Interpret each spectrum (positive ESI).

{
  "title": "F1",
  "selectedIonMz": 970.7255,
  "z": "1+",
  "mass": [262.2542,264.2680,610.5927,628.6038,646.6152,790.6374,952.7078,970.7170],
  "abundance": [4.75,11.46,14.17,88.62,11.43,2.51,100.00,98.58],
  "ann": ["C18H32N+","C18H34N+","C42H76NO+","C42H78NO2+","C42H80NO3+","","C54H98NO12+ loss of H2O","C54H100NO13+ (precursor)"]
}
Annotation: Likely formula C54H99NO13 ([M+H]+, ion C54H100NO13+). Likely class: Sphingolipids. (p = 0.99). It comes off at 430 s.

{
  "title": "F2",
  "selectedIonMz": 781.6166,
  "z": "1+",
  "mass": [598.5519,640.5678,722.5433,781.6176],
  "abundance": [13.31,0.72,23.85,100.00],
  "ann": ["","","C40H78NNaO6P+ loss of C3H9N","C43H87N2NaO6P+ (precursor)"]
}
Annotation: Likely formula C43H87N2O6P ([M+Na]+, ion C43H87N2NaO6P+). Likely class: Sphingolipids. (p = 0.90). It comes off at 433 s.

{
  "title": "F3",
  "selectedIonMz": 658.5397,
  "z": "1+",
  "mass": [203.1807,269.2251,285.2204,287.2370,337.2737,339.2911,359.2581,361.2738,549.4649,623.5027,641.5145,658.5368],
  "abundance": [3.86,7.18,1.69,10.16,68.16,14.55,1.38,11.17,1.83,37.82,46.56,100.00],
  "ann": ["C15H23+","C20H29+","","C20H31O+","C21H37O3+","C21H39O3+","","C23H37O3+","","C41H67O4+ loss of H2O + NH3","C41H69O5+ loss of NH3","C41H72NO5+ (precursor)"]
}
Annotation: diacylglycerol; DG 18:2_20:4; C41H68O5; [M+NH4]+. It comes off at 434 s.

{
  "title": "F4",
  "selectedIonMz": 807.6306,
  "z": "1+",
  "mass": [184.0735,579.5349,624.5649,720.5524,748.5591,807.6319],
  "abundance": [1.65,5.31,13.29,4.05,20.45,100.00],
  "ann": ["","","","","C42H80NNaO6P+ loss of C3H9N","C45H89N2NaO6P+ (precursor)"]
}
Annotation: Lipid SM 40:2;O2 (C45H89N2O6P, [M+Na]+); chains and positions are not fixed. (p = 0.97). It comes off at 436 s.

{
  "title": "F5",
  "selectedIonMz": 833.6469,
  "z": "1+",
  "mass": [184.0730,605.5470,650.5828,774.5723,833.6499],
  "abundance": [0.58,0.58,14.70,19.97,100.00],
  "ann": ["","","","C44H82NNaO6P+ loss of C3H9N","C47H91N2NaO6P+ (precursor)"]
}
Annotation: Lipid SM 42:3;O2 (C47H91N2O6P, [M+Na]+); chains and positions are not fixed. (p = 1.00). It comes off at 444 s.

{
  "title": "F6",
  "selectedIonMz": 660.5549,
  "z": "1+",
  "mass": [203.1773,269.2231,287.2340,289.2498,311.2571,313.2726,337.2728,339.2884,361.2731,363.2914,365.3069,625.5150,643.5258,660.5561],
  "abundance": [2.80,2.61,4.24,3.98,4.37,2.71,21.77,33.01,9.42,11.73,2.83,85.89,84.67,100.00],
  "ann": ["","","","","C19H35O3+","","C21H37O3+","C21H39O3+","C23H37O3+","","","C41H69O4+ loss of H2O + NH3","C41H71O5+ loss of NH3","C41H74NO5+ (precursor)"]
}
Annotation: Likely formula C41H70O5 ([M+NH4]+, ion C41H74NO5+). Likely class: Glycerolipids. (p = 1.00). It comes off at 450 s.

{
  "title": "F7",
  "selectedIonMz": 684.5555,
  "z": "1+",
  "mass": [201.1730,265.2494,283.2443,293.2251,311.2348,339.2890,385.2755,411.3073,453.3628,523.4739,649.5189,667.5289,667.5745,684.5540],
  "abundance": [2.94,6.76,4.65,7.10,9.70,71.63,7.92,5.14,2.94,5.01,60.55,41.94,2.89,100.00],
  "ann": ["","","","C22H29+","C22H31O+","C21H39O3+","C25H37O3+","C24H43O5+","","C33H63O4+ loss of C10H11NO","C43H69O4+ loss of H2O + NH3","C43H71O5+ loss of NH3","","C43H74NO5+ (precursor)"]
}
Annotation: Head-group and chain ions give diacylglycerol: DG 18:1_22:6, C43H70O5, [M+NH4]+. It comes off at 453 s.

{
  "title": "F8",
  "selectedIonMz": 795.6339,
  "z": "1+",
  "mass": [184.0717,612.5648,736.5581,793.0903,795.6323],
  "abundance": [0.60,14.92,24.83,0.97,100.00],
  "ann": ["","","C41H80NNaO6P+ loss of C3H9N","","C44H89N2NaO6P+ (precursor)"]
}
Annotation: Likely formula C44H89N2O6P ([M+Na]+, ion C44H89N2NaO6P+). Likely class: Sphingolipids. (p = 0.97). It comes off at 453 s.

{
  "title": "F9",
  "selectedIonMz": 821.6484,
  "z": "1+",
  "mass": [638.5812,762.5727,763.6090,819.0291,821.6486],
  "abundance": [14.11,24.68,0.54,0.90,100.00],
  "ann": ["","C43H82NNaO6P+ loss of C3H9N","","","C46H91N2NaO6P+ (precursor)"]
}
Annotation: Likely formula C46H91N2O6P ([M+Na]+, ion C46H91N2NaO6P+). Likely class: Sphingolipids. (p = 0.98). It comes off at 454 s.

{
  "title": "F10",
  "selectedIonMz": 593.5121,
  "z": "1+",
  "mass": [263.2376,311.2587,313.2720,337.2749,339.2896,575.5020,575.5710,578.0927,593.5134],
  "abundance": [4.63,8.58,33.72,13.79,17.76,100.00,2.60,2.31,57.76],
  "ann": ["C18H31O+","C19H35O3+","C19H37O3+","C21H37O3+","C21H39O3+","C37H67O4+ loss of H2O","","","C37H69O5+ (precursor)"]
}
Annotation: Likely formula C37H68O5 ([M+H]+, ion C37H69O5+). Likely class: Glycerolipids. (p = 0.99). It comes off at 458 s.

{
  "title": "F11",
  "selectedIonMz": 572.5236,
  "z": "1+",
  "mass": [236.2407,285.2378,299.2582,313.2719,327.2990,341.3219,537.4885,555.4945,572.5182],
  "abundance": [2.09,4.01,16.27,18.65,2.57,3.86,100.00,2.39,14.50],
  "ann": ["","","C18H35O3+","C19H37O3+","","","C34H65O4+ loss of H2O + NH3","","C34H70NO5+ (precursor)"]
}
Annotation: Ion formula probably C34H70NO5+. It comes off at 460 s.

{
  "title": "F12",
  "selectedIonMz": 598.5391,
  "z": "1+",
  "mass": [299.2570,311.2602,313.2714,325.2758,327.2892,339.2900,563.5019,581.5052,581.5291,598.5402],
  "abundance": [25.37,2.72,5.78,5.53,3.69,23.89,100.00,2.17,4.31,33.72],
  "ann": ["C18H35O3+","","C19H37O3+","","","C21H39O3+","C36H67O4+ loss of H2O + NH3","","","C36H72NO5+ (precursor)"]
}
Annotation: Head-group and chain ions give diacylglycerol: DG 15:0_18:1, C36H68O5, [M+NH4]+. Chain lengths come from the fragments; sn-positions and double-bond positions are open. It comes off at 460 s.

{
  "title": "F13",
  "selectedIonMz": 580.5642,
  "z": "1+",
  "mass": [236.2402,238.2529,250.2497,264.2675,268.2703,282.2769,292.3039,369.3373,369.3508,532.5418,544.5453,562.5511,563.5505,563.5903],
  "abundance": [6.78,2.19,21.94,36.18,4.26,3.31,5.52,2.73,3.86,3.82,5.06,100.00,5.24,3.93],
  "ann": ["","","","C18H34N+","","","","","","","C37H70NO+ loss of 2 H2O","","",""]
}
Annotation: [M+H]+ of Cer 18:1;O2/19:0, C37H73NO3 (rule-based lipid annotation). It comes off at 463 s.

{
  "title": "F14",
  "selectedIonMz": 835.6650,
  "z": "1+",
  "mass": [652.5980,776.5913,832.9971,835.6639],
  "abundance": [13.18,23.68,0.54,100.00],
  "ann": ["","C44H84NNaO6P+ loss of C3H9N","","C47H93N2NaO6P+ (precursor)"]
}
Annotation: Lipid SM 42:2;O2 (C47H93N2O6P, [M+Na]+); chains and positions are not fixed. (p = 0.99). It comes off at 464 s.

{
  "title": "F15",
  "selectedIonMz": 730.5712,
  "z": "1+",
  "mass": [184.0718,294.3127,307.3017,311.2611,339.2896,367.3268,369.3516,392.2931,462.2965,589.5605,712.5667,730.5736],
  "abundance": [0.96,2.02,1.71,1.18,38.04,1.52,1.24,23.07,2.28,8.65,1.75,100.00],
  "ann": ["","","","","C21H39O3+","","","","C23H45NO6P+","","C41H79NO6P+ loss of H2O","C41H81NO7P+ (precursor)"]
}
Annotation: The ion is C41H81NO7P+. Likely class: Glycerophospholipids. (p = 1.00). It comes off at 465 s.

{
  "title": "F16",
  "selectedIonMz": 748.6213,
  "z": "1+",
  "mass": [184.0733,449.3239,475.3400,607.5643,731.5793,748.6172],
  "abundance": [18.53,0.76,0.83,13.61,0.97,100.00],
  "ann": ["C5H15NO4P+","","","C39H75O4+ loss of C3H12NO3P","","C42H87NO7P+ (precursor)"]
}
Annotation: [M+H]+ of PC O-34:0, C42H86NO7P (rule-based lipid annotation). It comes off at 466 s.

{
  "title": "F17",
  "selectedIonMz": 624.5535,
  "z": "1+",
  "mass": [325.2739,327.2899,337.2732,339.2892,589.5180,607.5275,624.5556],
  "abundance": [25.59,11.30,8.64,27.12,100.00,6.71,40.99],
  "ann": ["C20H37O3+","C20H39O3+","C21H37O3+","C21H39O3+","C38H69O4+ loss of H2O + NH3","C38H71O5+ loss of NH3","C38H74NO5+ (precursor)"]
}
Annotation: DG 35:2, C38H70O5, [M+NH4]+; diacylglycerol by its class-specific fragments. It comes off at 470 s.

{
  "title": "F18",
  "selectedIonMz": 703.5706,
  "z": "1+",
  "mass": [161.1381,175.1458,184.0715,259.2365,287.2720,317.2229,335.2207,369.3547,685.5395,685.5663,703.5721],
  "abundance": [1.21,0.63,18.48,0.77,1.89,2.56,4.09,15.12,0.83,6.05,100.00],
  "ann": ["","","","C14H31N2O2+","C21H35+","","","","","C39H78N2O5P+ loss of H2O","C39H80N2O6P+ (precursor)"]
}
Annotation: Lipid: SM 34:1;O2 (C39H79N2O6P, [M+H]+). Only the total of carbons and double bonds is known. It comes off at 470 s.

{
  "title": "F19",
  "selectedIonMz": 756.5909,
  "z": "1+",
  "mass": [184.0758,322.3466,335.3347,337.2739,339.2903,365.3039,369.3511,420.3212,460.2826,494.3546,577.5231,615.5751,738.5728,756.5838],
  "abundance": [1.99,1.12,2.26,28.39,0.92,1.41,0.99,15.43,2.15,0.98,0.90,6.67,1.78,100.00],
  "ann": ["C12H10NO+","","","C21H37O3+","","C23H41O3+","","C22H47NO4P+","C23H43NO6P+","","","C41H75O3+ loss of C2H8NO4P","","C43H83NO7P+ (precursor)"]
}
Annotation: The ion is C43H83NO7P+. Likely class: Glycerophospholipids. (p = 1.00). It comes off at 471 s.

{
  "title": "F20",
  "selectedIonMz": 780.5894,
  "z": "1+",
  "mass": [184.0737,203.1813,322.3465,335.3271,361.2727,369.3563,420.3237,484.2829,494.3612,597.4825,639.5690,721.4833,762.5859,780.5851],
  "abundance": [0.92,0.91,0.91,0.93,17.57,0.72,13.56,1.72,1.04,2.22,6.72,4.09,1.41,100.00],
  "ann": ["C5H15NO4P+","","C22H44N+","","C23H37O3+","","","C25H43NO6P+","C25H53NO6P+","C32H70O7P+ loss of C13H13N","C43H75O3+ loss of C2H8NO4P","","","C45H83NO7P+ (precursor)"]
}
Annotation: The ion is C45H83NO7P+. Likely class: Glycerophospholipids. (p = 1.00). It comes off at 471 s.

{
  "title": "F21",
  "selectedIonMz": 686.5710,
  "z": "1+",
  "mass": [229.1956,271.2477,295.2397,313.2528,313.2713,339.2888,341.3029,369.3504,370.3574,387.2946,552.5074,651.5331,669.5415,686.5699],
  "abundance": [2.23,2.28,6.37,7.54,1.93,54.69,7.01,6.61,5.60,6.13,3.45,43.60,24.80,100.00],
  "ann": ["C17H25+","","","C22H33O+","","C21H39O3+","C21H41O3+","C27H45+","C27H46+•","","","C43H71O4+ loss of H2O + NH3","C43H73O5+ loss of NH3","C43H76NO5+ (precursor)"]
}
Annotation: Likely formula C43H72O5 ([M+NH4]+, ion C43H76NO5+). Likely class: Glycerolipids. (p = 0.95). It comes off at 473 s.

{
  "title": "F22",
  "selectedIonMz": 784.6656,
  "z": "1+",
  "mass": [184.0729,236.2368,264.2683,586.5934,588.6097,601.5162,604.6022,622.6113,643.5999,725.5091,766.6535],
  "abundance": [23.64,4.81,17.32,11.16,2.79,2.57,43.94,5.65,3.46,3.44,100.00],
  "ann": ["C9H12O4+•","C16H30N+","C18H34N+","C40H76NO+ loss of C6H14O7","","","C40H78NO2+ loss of C6H12O6","C40H80NO3+ loss of C6H10O5","","","C46H88NO7+ loss of H2O"]
}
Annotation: Likely formula C46H89NO8 ([M+H]+, ion C46H90NO8+). Likely class: Sphingolipids. (p = 1.00). It comes off at 474 s.

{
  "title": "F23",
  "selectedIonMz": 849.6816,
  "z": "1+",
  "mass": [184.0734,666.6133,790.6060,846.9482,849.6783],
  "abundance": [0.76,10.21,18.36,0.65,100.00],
  "ann": ["","","C45H86NNaO6P+ loss of C3H9N","","C48H95N2NaO6P+ (precursor)"]
}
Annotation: Lipid SM 43:2;O2 (C48H95N2O6P, [M+Na]+); chains and positions are not fixed. (p = 0.99). It comes off at 477 s.

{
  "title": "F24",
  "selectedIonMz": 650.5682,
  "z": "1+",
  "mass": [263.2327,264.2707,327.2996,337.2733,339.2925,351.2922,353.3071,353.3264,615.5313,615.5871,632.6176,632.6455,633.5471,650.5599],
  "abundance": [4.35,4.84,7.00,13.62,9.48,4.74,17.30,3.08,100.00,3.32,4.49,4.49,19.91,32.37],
  "ann": ["","","","C21H37O3+","","","","","C40H71O4+ loss of H2O + NH3","","","","C40H73O5+ loss of NH3",""]
}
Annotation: Likely formula C40H72O5 ([M+NH4]+, ion C40H76NO5+). Likely class: Glycerolipids. (p = 0.97). It comes off at 478 s.

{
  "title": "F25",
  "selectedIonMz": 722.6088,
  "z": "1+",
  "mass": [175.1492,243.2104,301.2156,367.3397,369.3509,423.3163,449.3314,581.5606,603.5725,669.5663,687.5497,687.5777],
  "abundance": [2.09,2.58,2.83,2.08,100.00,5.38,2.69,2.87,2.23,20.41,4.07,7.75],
  "ann": ["","","","","C27H45+","","","","","C43H75NO4+•","",""]
}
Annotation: The ion is C47H80NO4+. Likely class: Steroids and steroid derivatives. (p = 0.99). It comes off at 479 s.

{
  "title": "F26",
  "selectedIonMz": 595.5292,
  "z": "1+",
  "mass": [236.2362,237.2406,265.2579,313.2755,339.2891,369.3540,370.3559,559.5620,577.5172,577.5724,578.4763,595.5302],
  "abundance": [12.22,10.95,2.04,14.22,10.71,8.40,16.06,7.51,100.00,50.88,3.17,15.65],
  "ann": ["","","","C19H37O3+","C21H39O3+","","","","C37H69O4+ loss of H2O","","","C37H71O5+ (precursor)"]
}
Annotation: Likely formula C37H70O5 ([M+H]+, ion C37H71O5+). Likely class: Glycerolipids. (p = 0.99). It comes off at 481 s.

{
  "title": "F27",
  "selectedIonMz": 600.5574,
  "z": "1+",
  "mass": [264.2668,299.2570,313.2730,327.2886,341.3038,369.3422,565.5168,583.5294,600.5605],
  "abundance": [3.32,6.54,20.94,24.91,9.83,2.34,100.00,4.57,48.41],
  "ann": ["","C18H35O3+","C19H37O3+","C20H39O3+","C21H41O3+","","C36H69O4+ loss of H2O + NH3","C36H71O5+ loss of NH3","C36H74NO5+ (precursor)"]
}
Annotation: [M+NH4]+ of DG 33:0, C36H70O5 (rule-based lipid annotation). It comes off at 486 s.

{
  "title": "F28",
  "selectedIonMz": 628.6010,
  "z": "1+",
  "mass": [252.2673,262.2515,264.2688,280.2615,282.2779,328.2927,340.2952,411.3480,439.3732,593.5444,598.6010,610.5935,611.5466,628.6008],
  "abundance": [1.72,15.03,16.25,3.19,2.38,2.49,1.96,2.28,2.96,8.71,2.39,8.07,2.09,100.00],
  "ann": ["C17H34N+","C18H32N+","C18H34N+","C18H34NO+","C18H36NO+","","","","","","","C42H76NO+ loss of H2O","","C42H78NO2+ (precursor)"]
}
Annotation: The ion is C42H78NO2+. (p = 0.99). It comes off at 488 s.

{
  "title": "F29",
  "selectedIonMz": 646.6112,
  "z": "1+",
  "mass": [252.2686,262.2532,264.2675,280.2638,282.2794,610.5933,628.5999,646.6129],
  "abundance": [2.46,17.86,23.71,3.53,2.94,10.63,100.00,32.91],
  "ann": ["","C18H32N+","C18H34N+","","","C42H76NO+ loss of 2 H2O","C42H78NO2+ loss of H2O","C42H80NO3+ (precursor)"]
}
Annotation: Likely formula C42H79NO3 ([M+H]+, ion C42H80NO3+). Likely class: Sphingolipids. (p = 0.99). It comes off at 488 s.

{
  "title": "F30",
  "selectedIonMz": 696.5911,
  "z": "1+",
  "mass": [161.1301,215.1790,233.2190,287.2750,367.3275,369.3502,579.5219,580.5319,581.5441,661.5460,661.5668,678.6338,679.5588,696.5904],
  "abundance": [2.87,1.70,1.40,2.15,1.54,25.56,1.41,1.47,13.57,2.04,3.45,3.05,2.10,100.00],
  "ann": ["","C16H23+","","C21H35+","","C27H45+","","C36H70NO4+ loss of C9H8","","","","","","C45H78NO4+ (precursor)"]
}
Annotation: Likely formula C45H74O4 ([M+NH4]+, ion C45H78NO4+). Likely class: Steroids and steroid derivatives. (p = 0.90). It comes off at 489 s.

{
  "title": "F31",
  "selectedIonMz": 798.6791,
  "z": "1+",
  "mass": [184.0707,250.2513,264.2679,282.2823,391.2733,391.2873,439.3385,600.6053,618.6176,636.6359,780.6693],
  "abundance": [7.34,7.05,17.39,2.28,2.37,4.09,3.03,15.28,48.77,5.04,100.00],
  "ann": ["","C17H32N+","C18H34N+","","","","","C41H78NO+ loss of C6H14O7","C41H80NO2+ loss of C6H12O6","","C47H90NO7+ loss of H2O"]
}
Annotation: Likely formula C47H91NO8 ([M+H]+, ion C47H92NO8+). Likely class: Sphingolipids. (p = 0.99). It comes off at 490 s.

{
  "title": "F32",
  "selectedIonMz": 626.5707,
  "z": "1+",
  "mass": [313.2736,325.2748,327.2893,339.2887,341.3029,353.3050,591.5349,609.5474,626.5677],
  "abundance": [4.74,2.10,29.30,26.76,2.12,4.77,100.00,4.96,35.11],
  "ann": ["C19H37O3+","","C20H39O3+","C21H39O3+","","C22H41O3+","C38H71O4+ loss of H2O + NH3","C38H73O5+ loss of NH3","C38H76NO5+ (precursor)"]
}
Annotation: Lipid: DG 17:0_18:1 (C38H72O5, [M+NH4]+). It comes off at 491 s.

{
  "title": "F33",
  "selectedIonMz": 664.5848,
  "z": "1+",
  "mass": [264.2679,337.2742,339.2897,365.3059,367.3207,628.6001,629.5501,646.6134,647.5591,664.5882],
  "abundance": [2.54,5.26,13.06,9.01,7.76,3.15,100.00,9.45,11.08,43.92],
  "ann": ["","C21H37O3+","C21H39O3+","C23H41O3+","C23H43O3+","","C41H73O4+ loss of H2O + NH3","","C41H75O5+ loss of NH3","C41H78NO5+ (precursor)"]
}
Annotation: Likely formula C41H74O5 ([M+NH4]+, ion C41H78NO5+). Likely class: Glycerolipids. (p = 0.96). It comes off at 492 s.

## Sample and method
Source: Homo sapiens
Study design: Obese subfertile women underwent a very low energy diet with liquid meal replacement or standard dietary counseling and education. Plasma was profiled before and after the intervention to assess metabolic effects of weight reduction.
Material: plasma
Title: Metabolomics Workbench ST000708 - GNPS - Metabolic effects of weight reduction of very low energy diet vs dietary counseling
Keywords: Metabolomics Workbench, ST000708, MS analysis
